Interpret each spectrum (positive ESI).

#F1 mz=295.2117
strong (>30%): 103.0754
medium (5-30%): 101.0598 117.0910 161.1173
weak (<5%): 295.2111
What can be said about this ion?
Composition C14H31O6+; not identified further. Likely class: Organooxygen compounds. Retention time: 4.9 min.
Annotated peaks: 295.2111 precursor; 161.1173 C8H17O3+; 117.0910 C6H13O2+; 103.0754 C5H11O2+; 101.0598 C5H9O2+

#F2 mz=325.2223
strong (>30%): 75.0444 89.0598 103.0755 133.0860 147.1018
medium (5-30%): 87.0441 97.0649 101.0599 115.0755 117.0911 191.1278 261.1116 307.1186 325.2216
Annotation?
C15H33O7+; most likely C15H32O7 as [M+H]+. No structure assigned. Retention time: 4.5 min.
Annotated peaks: 325.2216 precursor; 191.1278 C9H19O4+; 147.1018 C7H15O3+; 133.0860 C6H13O3+; 117.0911 C6H13O2+; 115.0755 C6H11O2+; 103.0755 C5H11O2+; 101.0599 C5H9O2+; 97.0649 C6H9O+; 89.0598 C4H9O2+; 87.0441 C4H7O2+; 75.0444 C3H7O2+

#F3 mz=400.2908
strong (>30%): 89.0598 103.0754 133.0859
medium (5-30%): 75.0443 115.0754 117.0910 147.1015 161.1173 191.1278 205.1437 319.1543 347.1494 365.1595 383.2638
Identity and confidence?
C18H42NO8+; most likely C18H38O8 as [M+NH4]+. No structure assigned. Likely class: Organooxygen compounds. Retention time: 5.4 min.
Annotated peaks: 383.2638 C18H39O8+; 205.1437 C10H21O4+; 191.1278 C9H19O4+; 161.1173 C8H17O3+; 147.1015 C7H15O3+; 133.0859 C6H13O3+; 117.0910 C6H13O2+; 115.0754 C6H11O2+; 103.0754 C5H11O2+; 89.0598 C4H9O2+; 75.0443 C3H7O2+

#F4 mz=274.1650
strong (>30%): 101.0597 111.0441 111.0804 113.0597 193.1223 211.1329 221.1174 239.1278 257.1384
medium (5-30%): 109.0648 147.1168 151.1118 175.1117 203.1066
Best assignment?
Composition C13H24NO5+; not identified further. Retention time: 5.1 min.
Annotated peaks: 257.1384 C13H21O5+; 239.1278 C13H19O4+; 221.1174 C13H17O3+; 211.1329 C12H19O3+; 203.1066 C13H15O2+; 193.1223 C12H17O2+; 175.1117 C12H15O+; 151.1118 C10H15O+; 147.1168 C11H15+; 113.0597 C6H9O2+; 111.0804 C7H11O+; 111.0441 C6H7O2+; 109.0648 C7H9O+; 101.0597 C5H9O2+

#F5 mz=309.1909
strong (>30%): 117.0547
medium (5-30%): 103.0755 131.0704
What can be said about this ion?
C14H29O7+; most likely C14H28O7 as [M+H]+. No structure assigned. Retention time: 4.9 min.
Annotated peaks: 131.0704 C6H11O3+; 117.0547 C5H9O3+; 103.0755 C5H11O2+

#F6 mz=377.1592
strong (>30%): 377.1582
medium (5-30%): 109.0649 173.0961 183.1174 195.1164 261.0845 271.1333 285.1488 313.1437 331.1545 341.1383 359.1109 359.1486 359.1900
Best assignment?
Composition C20H25O7+; not identified further. Retention time: 5.4 min.
Annotated peaks: 377.1582 precursor; 359.1486 C20H23O6+; 341.1383 C20H21O5+; 331.1545 C19H23O5+; 313.1437 C19H21O4+; 285.1488 C18H21O3+; 271.1333 C17H19O3+; 195.1164 C15H15+; 183.1174 C14H15+; 173.0961 C12H13O+; 109.0649 C7H9O+

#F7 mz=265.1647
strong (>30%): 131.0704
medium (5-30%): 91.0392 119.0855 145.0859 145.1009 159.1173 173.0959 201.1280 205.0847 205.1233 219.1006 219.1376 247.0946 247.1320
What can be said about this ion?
C12H25O6+; most likely C12H24O6 as [M+H]+. No structure assigned. Retention time: 5.1 min.
Annotated peaks: 145.1009 C11H13+; 145.0859 C7H13O3+; 131.0704 C6H11O3+; 119.0855 C9H11+; 91.0392 C3H7O3+

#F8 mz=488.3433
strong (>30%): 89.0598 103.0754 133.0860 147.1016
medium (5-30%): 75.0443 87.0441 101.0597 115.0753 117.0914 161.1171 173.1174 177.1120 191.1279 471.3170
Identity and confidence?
C22H50NO10+; most likely C22H46O10 as [M+NH4]+. No structure assigned. Likely class: Organooxygen compounds. Retention time: 5.5 min.
Annotated peaks: 471.3170 C22H47O10+; 191.1279 C9H19O4+; 177.1120 C8H17O4+; 173.1174 C9H17O3+; 161.1171 C8H17O3+; 147.1016 C7H15O3+; 133.0860 C6H13O3+; 117.0914 C6H13O2+; 115.0753 C6H11O2+; 103.0754 C5H11O2+; 101.0597 C5H9O2+; 89.0598 C4H9O2+; 87.0441 C4H7O2+; 75.0443 C3H7O2+
Candidates for C22H46O10 [M+NH4]+, with the chance of each: CCCOCCOCCOCCOCCOCCOCCOCCOCCOCCOC: 0.28; COCCOCCOCCOCCOCCOCCOCCOCCOCCOC(C)C: 0.11; not listed: 0.61

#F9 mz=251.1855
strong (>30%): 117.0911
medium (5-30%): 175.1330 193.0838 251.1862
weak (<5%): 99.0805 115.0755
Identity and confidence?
C12H27O5+; most likely C12H26O5 as [M+H]+. No structure assigned. Likely class: Organooxygen compounds. Retention time: 4.5 min.
Annotated peaks: 251.1862 precursor; 175.1330 C9H19O3+; 117.0911 C6H13O2+; 115.0755 C6H11O2+; 99.0805 C6H11O+
Candidates for C12H26O5 [M+H]+, with the chance of each: CC(O)COCC(C)OC(C)COCC(C)O: 0.29; Tetrapropylene glycol, CC(O)COC(C)COC(C)COC(C)CO: 0.18; CC(O)COC(C)COCC(C)OCC(C)O: 0.17; 1-[2-[2-(2-hydroxypropoxy)propoxy]propoxy]propan-2-ol, CC(O)COCC(C)OCC(C)OCC(C)O: 0.09; 3-[3-[3-(3-hydroxypropoxy)propoxy]propoxy]propan-1-ol, OCCCOCCCOCCCOCCCO: 0.09; not listed: 0.18

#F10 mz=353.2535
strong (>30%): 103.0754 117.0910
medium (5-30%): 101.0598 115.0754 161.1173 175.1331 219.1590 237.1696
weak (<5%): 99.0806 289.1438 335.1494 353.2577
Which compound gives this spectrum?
C17H37O7+; most likely C17H36O7 as [M+H]+. No structure assigned. Retention time: 5.6 min.
Annotated peaks: 353.2577 precursor; 237.1696 C11H25O5+; 219.1590 C11H23O4+; 175.1331 C9H19O3+; 161.1173 C8H17O3+; 117.0910 C6H13O2+; 115.0754 C6H11O2+; 103.0754 C5H11O2+; 101.0598 C5H9O2+; 99.0806 C6H11O+

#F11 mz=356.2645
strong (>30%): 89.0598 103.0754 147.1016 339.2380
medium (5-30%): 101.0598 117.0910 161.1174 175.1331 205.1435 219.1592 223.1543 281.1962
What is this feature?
C16H38NO7+; most likely C16H34O7 as [M+NH4]+. No structure assigned. Likely class: Organooxygen compounds. Retention time: 5.1 min.
Annotated peaks: 339.2380 C16H35O7+; 281.1962 C13H29O6+; 223.1543 C10H23O5+; 175.1331 C9H19O3+; 161.1174 C8H17O3+; 147.1016 C7H15O3+; 117.0910 C6H13O2+; 103.0754 C5H11O2+; 101.0598 C5H9O2+; 89.0598 C4H9O2+
Candidates for C16H34O7 [M+NH4]+, with the chance of each: OCCCOCCCOCCCOCCCOCCOCCO (in silico): 0.07; CC(O)COC(C)COC(C)COC(C)COCCOCCO: 0.04; not listed: 0.89

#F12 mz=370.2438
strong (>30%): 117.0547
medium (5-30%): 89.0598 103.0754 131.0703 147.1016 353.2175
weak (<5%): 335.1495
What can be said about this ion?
C16H36NO8+; most likely C16H32O8 as [M+NH4]+. No structure assigned. Likely class: Carboxylic acids and derivatives. Retention time: 5.1 min.
Annotated peaks: 353.2175 C16H33O8+; 147.1016 C7H15O3+; 131.0703 C6H11O3+; 117.0547 C5H9O3+; 103.0754 C5H11O2+; 89.0598 C4H9O2+

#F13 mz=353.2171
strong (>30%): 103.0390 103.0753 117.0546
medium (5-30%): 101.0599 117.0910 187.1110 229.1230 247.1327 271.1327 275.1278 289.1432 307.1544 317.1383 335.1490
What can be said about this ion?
C16H33O8+; most likely C16H32O8 as [M+H]+. No structure assigned. Retention time: 5.3 min.
Annotated peaks: 187.1110 C13H15O+; 117.0910 C6H13O2+; 117.0546 C5H9O3+; 103.0753 C5H11O2+; 103.0390 C4H7O3+; 101.0599 C5H9O2+

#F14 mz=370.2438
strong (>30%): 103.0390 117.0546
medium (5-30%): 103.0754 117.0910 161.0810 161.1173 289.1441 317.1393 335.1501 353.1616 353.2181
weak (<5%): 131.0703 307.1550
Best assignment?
C16H36NO8+; most likely C16H32O8 as [M+NH4]+. No structure assigned. Likely class: Carboxylic acids and derivatives. Retention time: 5.3 min.
Annotated peaks: 353.2181 C16H33O8+; 161.1173 C8H17O3+; 161.0810 C7H13O4+; 131.0703 C6H11O3+; 117.0910 C6H13O2+; 117.0546 C5H9O3+; 103.0754 C5H11O2+; 103.0390 C4H7O3+

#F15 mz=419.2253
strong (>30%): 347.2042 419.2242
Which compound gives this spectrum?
C18H36NaO9+; most likely C18H36O9 as [M+Na]+. No structure assigned. Retention time: 5.3 min.
Annotated peaks: 419.2242 precursor; 347.2042 C15H32NaO7+

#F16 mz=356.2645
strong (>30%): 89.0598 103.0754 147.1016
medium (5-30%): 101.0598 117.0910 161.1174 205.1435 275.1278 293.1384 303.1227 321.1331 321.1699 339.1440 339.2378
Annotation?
C16H38NO7+; most likely C16H34O7 as [M+NH4]+. No structure assigned. Likely class: Organooxygen compounds. Retention time: 5.2 min.
Annotated peaks: 339.2378 C16H35O7+; 161.1174 C8H17O3+; 147.1016 C7H15O3+; 117.0910 C6H13O2+; 103.0754 C5H11O2+; 101.0598 C5H9O2+; 89.0598 C4H9O2+

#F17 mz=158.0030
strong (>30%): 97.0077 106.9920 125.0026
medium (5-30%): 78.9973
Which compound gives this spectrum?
Unassigned. Retention time: 4.5 min.

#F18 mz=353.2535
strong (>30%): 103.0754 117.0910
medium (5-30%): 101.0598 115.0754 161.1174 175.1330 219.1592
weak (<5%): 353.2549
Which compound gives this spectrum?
C17H37O7+; most likely C17H36O7 as [M+H]+. No structure assigned. Likely class: Organooxygen compounds. Retention time: 5.7 min.
Annotated peaks: 353.2549 precursor; 219.1592 C11H23O4+; 175.1330 C9H19O3+; 161.1174 C8H17O3+; 117.0910 C6H13O2+; 115.0754 C6H11O2+; 103.0754 C5H11O2+; 101.0598 C5H9O2+
Candidates for C17H36O7 [M+H]+, with the chance of each: CC(O)COC(C)COC(C)COC(C)COC(C)COCCO (in silico): 0.06; CC(CO)OCC(C)OCC(C)OCC(C)OCC(C)OCCO (in silico): 0.06; not listed: 0.88

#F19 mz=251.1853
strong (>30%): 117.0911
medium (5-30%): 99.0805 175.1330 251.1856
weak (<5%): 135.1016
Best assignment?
Composition C12H27O5+; not identified further. Likely class: Organooxygen compounds. Retention time: 4.6 min.
Annotated peaks: 251.1856 precursor; 175.1330 C9H19O3+; 135.1016 C6H15O3+; 117.0911 C6H13O2+; 99.0805 C6H11O+

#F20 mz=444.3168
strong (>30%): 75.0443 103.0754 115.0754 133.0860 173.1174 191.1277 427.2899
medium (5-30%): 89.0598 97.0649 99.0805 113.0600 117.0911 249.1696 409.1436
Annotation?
C20H46NO9+; most likely C20H42O9 as [M+NH4]+. No structure assigned. Likely class: Organooxygen compounds. Retention time: 5.3 min.
Annotated peaks: 427.2899 C20H43O9+; 191.1277 C9H19O4+; 173.1174 C9H17O3+; 133.0860 C6H13O3+; 117.0911 C6H13O2+; 115.0754 C6H11O2+; 113.0600 C6H9O2+; 103.0754 C5H11O2+; 99.0805 C6H11O+; 97.0649 C6H9O+; 89.0598 C4H9O2+; 75.0443 C3H7O2+

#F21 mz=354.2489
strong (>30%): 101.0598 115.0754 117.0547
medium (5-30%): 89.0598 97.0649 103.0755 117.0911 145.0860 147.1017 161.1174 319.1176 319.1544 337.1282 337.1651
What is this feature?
C16H36NO7+; most likely C16H32O7 as [M+NH4]+. No structure assigned. Retention time: 5.0 min.
Annotated peaks: 161.1174 C8H17O3+; 147.1017 C7H15O3+; 145.0860 C7H13O3+; 117.0911 C6H13O2+; 117.0547 C5H9O3+; 115.0754 C6H11O2+; 103.0755 C5H11O2+; 101.0598 C5H9O2+; 97.0649 C6H9O+; 89.0598 C4H9O2+

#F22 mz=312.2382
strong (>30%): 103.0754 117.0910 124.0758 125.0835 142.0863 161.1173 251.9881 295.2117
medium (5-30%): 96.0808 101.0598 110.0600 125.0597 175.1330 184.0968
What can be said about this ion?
Composition C14H34NO6+; not identified further. Retention time: 4.9 min.
Annotated peaks: 295.2117 C14H31O6+; 161.1173 C8H17O3+; 125.0597 C7H9O2+; 117.0910 C6H13O2+; 103.0754 C5H11O2+; 101.0598 C5H9O2+

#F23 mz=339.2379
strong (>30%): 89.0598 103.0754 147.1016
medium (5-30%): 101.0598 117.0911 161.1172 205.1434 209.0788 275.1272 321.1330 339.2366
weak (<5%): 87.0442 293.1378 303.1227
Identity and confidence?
C16H35O7+; most likely C16H34O7 as [M+H]+. No structure assigned. Retention time: 5.1 min.
Annotated peaks: 339.2366 precursor; 205.1434 C10H21O4+; 161.1172 C8H17O3+; 147.1016 C7H15O3+; 117.0911 C6H13O2+; 103.0754 C5H11O2+; 101.0598 C5H9O2+; 89.0598 C4H9O2+; 87.0442 C4H7O2+

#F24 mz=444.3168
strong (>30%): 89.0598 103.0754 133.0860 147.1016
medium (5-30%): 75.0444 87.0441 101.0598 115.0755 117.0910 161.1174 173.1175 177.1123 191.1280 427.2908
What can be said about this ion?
C20H46NO9+; most likely C20H42O9 as [M+NH4]+. No structure assigned. Likely class: Organooxygen compounds. Retention time: 5.5 min.
Annotated peaks: 427.2908 C20H43O9+; 191.1280 C9H19O4+; 177.1123 C8H17O4+; 173.1175 C9H17O3+; 161.1174 C8H17O3+; 147.1016 C7H15O3+; 133.0860 C6H13O3+; 117.0910 C6H13O2+; 115.0755 C6H11O2+; 103.0754 C5H11O2+; 101.0598 C5H9O2+; 89.0598 C4H9O2+; 87.0441 C4H7O2+; 75.0444 C3H7O2+

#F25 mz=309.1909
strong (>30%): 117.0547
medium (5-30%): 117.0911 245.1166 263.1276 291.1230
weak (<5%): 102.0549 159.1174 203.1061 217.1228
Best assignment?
C14H29O7+; most likely C14H28O7 as [M+H]+. No structure assigned. Retention time: 5.1 min.
Annotated peaks: 159.1174 C12H15+; 117.0911 C6H13O2+; 117.0547 C5H9O3+

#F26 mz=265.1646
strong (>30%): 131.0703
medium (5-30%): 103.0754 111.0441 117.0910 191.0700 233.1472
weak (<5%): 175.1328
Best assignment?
C12H25O6+; most likely C12H24O6 as [M+H]+. No structure assigned. Retention time: 4.6 min.
Annotated peaks: 175.1328 C9H19O3+; 131.0703 C6H11O3+; 117.0910 C6H13O2+; 111.0441 C6H7O2+; 103.0754 C5H11O2+
Candidates for C12H24O6 [M+H]+, with the chance of each: CC(O)COC(C)COC(C)COC(C)C(=O)O (in silico): 0.15; 2-[2-(2-hydroxypropoxy)propoxy]propyl 2-hydroxypropanoate, CC(O)COC(C)COC(C)COC(=O)C(C)O: 0.05; 18-Crown-6, C1COCCOCCOCCOCCOCCO1: 0.03; not listed: 0.77

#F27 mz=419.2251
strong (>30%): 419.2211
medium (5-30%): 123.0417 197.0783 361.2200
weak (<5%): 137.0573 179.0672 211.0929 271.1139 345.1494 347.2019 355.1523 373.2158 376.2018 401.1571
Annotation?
No annotation. Retention time: 5.5 min.

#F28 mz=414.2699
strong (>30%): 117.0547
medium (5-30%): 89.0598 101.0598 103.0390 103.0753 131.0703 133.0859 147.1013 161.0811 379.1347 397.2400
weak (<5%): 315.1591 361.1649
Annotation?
C18H40NO9+; most likely C18H36O9 as [M+NH4]+. No structure assigned. Retention time: 5.4 min.
Annotated peaks: 161.0811 C7H13O4+; 147.1013 C7H15O3+; 133.0859 C6H13O3+; 131.0703 C6H11O3+; 117.0547 C5H9O3+; 103.0753 C5H11O2+; 103.0390 C4H7O3+; 101.0598 C5H9O2+; 89.0598 C4H9O2+
Candidates for C18H36O9 [M+NH4]+, with the chance of each: COC(=O)COCCOCCOCCOCCOCCOCCOC(C)C: 0.19; CCOCCOCCOCCOCCOCCOCCOCCC(=O)OC: 0.08; not listed: 0.73

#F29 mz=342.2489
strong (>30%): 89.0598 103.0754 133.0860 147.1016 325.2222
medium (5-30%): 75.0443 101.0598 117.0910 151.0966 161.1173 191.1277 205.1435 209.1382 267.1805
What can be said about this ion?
C15H36NO7+; most likely C15H32O7 as [M+NH4]+. No structure assigned. Likely class: Organooxygen compounds. Retention time: 4.5 min.
Annotated peaks: 325.2222 C15H33O7+; 267.1805 C12H27O6+; 209.1382 C9H21O5+; 161.1173 C8H17O3+; 151.0966 C6H15O4+; 147.1016 C7H15O3+; 133.0860 C6H13O3+; 117.0910 C6H13O2+; 103.0754 C5H11O2+; 101.0598 C5H9O2+; 89.0598 C4H9O2+; 75.0443 C3H7O2+

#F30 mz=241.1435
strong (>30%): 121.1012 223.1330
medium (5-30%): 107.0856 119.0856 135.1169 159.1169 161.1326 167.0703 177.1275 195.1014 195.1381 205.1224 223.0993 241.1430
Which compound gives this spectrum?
C13H21O4+; most likely C13H20O4 as [M+H]+. No structure assigned. Retention time: 5.2 min.
Annotated peaks: 241.1430 precursor; 223.1330 C13H19O3+; 205.1224 C13H17O2+; 195.1381 C12H19O2+; 195.1014 C11H15O3+; 177.1275 C12H17O+; 167.0703 C9H11O3+; 161.1326 C12H17+; 159.1169 C12H15+; 135.1169 C10H15+; 121.1012 C9H13+; 119.0856 C9H11+; 107.0856 C8H11+

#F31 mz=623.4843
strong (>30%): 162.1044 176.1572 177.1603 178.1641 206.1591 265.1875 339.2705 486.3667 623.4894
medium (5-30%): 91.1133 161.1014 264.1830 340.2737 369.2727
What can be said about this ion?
No confident match or formula. Retention time: 5.4 min.

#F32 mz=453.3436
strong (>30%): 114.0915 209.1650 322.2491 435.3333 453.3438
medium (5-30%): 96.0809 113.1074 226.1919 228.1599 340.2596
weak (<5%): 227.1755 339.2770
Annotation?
Composition C24H45N4O4+; not identified further. Likely class: Lactams. Retention time: 4.4 min.
Annotated peaks: 453.3438 precursor; 435.3333 C24H43N4O3+; 340.2596 C18H34N3O3+; 322.2491 C18H32N3O2+; 228.1599 C12H22NO3+; 227.1755 C12H23N2O2+; 226.1919 C12H24N3O+; 209.1650 C12H21N2O+; 114.0915 C6H12NO+; 113.1074 C6H13N2+; 96.0809 C6H10N+

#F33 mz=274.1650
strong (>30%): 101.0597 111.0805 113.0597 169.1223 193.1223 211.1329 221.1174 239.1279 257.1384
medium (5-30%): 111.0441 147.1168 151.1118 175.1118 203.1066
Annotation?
C13H24NO5+; most likely C13H20O5 as [M+NH4]+. No structure assigned. Retention time: 5.2 min.
Annotated peaks: 257.1384 C13H21O5+; 239.1279 C13H19O4+; 221.1174 C13H17O3+; 211.1329 C12H19O3+; 203.1066 C13H15O2+; 193.1223 C12H17O2+; 175.1118 C12H15O+; 169.1223 C10H17O2+; 151.1118 C10H15O+; 147.1168 C11H15+; 113.0597 C6H9O2+; 111.0805 C7H11O+; 111.0441 C6H7O2+; 101.0597 C5H9O2+
Candidates for C13H20O5 [M+NH4]+, with the chance of each: CC1CC(C)(C2OC(=O)C(C)C(O)C2C)OC1=O: 0.37; CC(=O)C1(C)CC2(O)CC(C)(C(C)=O)OC2(C)O1: 0.08; not listed: 0.55

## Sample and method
Source given for the study: environmental samples
Instrument: Q Exactive
Study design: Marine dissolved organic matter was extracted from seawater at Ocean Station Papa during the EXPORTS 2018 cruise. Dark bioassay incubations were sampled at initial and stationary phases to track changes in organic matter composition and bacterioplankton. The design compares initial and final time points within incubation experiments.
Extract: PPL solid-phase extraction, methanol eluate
Time: initial
Setting: dark incubation experiment
Material: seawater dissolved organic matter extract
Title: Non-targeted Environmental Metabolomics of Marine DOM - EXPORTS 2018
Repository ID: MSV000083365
